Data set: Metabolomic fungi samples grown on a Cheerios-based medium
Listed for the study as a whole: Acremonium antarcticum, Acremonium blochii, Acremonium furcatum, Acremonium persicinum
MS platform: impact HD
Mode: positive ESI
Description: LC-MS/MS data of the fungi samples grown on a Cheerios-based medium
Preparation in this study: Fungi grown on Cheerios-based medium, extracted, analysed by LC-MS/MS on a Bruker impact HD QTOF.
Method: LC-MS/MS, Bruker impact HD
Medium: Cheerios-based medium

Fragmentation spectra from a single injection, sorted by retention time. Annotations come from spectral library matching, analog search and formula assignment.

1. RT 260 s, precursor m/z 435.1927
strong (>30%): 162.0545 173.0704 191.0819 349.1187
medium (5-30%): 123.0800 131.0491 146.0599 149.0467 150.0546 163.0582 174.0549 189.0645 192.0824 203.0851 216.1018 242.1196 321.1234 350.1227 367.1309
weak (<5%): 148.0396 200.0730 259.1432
Ion formula C25H27N2O5+; adduct and structure open.

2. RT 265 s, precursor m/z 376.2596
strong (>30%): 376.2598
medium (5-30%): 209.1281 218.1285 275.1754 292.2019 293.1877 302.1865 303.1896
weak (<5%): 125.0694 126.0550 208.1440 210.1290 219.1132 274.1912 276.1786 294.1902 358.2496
Ion formula C21H34N3O3+; adduct and structure open.

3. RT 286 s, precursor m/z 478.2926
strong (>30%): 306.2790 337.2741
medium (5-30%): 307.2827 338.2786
Lipid: LPE 18:2 (C23H44NO7P, [M+H]+). Double-bond position and branching are not determined.

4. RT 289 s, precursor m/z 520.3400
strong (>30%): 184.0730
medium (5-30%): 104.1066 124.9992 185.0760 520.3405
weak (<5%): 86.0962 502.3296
[M+H]+ of LPC 18:2, C26H50NO7P (rule-based lipid annotation). The chain is known only by its carbons and double bonds.

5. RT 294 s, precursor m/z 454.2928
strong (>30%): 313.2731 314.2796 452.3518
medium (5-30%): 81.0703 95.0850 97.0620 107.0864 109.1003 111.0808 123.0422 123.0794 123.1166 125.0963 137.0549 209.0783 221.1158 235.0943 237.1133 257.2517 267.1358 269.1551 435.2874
Fragments are those of a lysophosphatidylethanolamine. Mass fits LPE 16:0, C21H44NO7P, as [M+H]+. Branching and the place of the chain on the backbone are not determined.

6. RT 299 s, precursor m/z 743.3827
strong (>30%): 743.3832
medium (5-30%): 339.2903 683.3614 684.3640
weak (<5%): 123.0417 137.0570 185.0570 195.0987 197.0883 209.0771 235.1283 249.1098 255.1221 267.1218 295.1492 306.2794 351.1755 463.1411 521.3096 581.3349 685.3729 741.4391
Formula C40H48F2N8O4 ([M+H]+), rings plus double bonds: 20. No structure assigned.

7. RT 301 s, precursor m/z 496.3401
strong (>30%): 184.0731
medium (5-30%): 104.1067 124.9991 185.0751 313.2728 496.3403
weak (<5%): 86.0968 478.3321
Level 3: LPC 16:0 | C24H50NO7P | [M+H]+.

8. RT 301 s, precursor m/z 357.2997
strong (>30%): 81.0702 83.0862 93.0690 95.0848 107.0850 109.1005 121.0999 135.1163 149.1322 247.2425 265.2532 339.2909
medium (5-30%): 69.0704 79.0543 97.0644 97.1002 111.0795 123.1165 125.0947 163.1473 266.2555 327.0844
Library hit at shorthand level: MG 18:1 | C21H40O4 | [M+H]+. The chain is known only by its carbons and double bonds.

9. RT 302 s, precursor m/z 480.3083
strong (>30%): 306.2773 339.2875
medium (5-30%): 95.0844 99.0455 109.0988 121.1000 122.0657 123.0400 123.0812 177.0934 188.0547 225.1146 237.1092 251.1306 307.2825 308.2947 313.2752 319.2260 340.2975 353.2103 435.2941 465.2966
LPE 18:1, C23H46NO7P, [M+H]+; lysophosphatidylethanolamine by its class-specific fragments.

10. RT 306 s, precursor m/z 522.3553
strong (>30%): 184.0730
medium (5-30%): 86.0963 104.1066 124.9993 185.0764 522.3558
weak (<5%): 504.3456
Fragments are those of a lysophosphatidylcholine. Mass fits LPC 18:1, C26H52NO7P, as [M+H]+. The chain is known only by its carbons and double bonds.

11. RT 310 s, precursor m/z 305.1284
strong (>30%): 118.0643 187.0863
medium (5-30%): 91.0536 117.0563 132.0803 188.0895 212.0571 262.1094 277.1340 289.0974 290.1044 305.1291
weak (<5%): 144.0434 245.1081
C19H17N2O2+; most likely C19H16N2O2 as [M+H]+. No structure assigned. Class: Diazines.
Chance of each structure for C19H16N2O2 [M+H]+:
  0.48 3,6-dibenzylidene-5-methoxypyrazin-2-one, COc1nc(=Cc2ccccc2)c(=O)[nH]c1=Cc1ccccc1
  0.04 3,6-dibenzylidene-1-methylpiperazine-2,5-dione, Cn1c(=Cc2ccccc2)c(O)nc(=Cc2ccccc2)c1=O
  0.48 other

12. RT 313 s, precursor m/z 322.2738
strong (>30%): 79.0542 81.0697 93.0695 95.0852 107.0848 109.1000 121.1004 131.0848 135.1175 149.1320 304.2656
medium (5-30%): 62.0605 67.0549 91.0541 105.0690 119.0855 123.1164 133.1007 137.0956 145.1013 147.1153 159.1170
C20H36NO2+; most likely C20H35NO2 as [M+H]+. No structure assigned.

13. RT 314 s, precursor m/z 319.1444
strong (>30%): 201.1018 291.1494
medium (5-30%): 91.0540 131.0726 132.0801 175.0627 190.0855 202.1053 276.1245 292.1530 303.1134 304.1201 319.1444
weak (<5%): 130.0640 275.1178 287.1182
C20H19N2O2+; most likely C20H18N2O2 as [M+H]+. No structure assigned.
Chance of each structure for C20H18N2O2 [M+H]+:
  0.12 3,6-dibenzylidene-1,4-dimethylpiperazine-2,5-dione, Cn1c(=O)c(=Cc2ccccc2)n(C)c(=O)c1=Cc1ccccc1
  0.12 3,6-dibenzylidene-5-methoxy-1-methylpyrazin-2-one, COc1nc(=Cc2ccccc2)c(=O)n(C)c1=Cc1ccccc1 (in silico)
  0.76 other

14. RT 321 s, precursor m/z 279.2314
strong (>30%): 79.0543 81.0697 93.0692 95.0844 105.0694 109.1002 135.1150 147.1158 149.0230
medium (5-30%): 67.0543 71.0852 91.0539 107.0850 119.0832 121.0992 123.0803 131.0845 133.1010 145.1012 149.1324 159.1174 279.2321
Ion formula C18H31O2+; adduct and structure open. Class: Fatty Acyls. May be an in-source fragment.

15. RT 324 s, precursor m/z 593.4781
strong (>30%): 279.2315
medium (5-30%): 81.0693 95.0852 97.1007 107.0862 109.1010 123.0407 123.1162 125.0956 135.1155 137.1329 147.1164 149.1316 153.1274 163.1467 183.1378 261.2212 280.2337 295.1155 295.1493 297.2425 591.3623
Ion formula C36H65O6+; adduct and structure open.

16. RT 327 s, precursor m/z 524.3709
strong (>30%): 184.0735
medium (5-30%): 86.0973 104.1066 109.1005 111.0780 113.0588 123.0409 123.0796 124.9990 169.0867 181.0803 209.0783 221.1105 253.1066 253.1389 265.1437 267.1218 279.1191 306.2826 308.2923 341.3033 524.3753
[M+H]+ of LPC 18:0, C26H54NO7P (rule-based lipid annotation). Branching and the place of the chain on the backbone are not determined.

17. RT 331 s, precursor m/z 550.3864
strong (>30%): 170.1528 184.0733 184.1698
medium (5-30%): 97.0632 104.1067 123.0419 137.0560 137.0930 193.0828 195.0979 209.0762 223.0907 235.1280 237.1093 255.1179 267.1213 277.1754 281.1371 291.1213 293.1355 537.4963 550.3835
Fragments are those of a lysophosphatidylcholine. Mass fits LPC 20:1, C28H56NO7P, as [M+H]+. Double-bond position and branching are not determined.

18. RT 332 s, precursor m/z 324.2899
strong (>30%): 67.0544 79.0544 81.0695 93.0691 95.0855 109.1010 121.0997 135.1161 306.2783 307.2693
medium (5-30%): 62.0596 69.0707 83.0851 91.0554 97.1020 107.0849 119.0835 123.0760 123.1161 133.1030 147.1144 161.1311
Ion formula C20H38NO2+; adduct and structure open.

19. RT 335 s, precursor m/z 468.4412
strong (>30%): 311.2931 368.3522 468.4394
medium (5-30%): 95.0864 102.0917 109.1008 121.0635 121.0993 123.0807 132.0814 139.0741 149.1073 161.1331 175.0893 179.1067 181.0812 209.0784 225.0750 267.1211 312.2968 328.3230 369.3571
Ion formula C29H58NO3+; adduct and structure open.

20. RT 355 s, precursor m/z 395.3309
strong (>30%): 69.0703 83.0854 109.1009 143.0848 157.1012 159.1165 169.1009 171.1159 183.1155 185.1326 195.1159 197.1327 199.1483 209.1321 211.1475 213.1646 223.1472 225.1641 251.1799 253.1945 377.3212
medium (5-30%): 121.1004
Ion formula C28H43O+; adduct and structure open.
Chance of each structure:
  0.17 Cerevisterol, CC(C)C(C)C=CC(C)C1CCC2C3=CC(O)C4(O)CC(O)CCC4(C)C3CCC21C as [M+H-2H2O]+
  0.14 ergosta-5,7,22,24(28)-tetraen-3beta-ol, C=C(C=CC(C)C1CCC2C3=CC=C4CC(O)CCC4(C)C3CCC21C)C(C)C as [M+H]+
  0.06 2beta,3beta,12alpha-trihydroxyergosta-7,22-diene, CC(C)C(C)C=CC(C)C1CCC2C3=CCC4CC(O)C(O)CC4(C)C3CC(O)C21C as [M+H-2H2O]+
  0.63 other
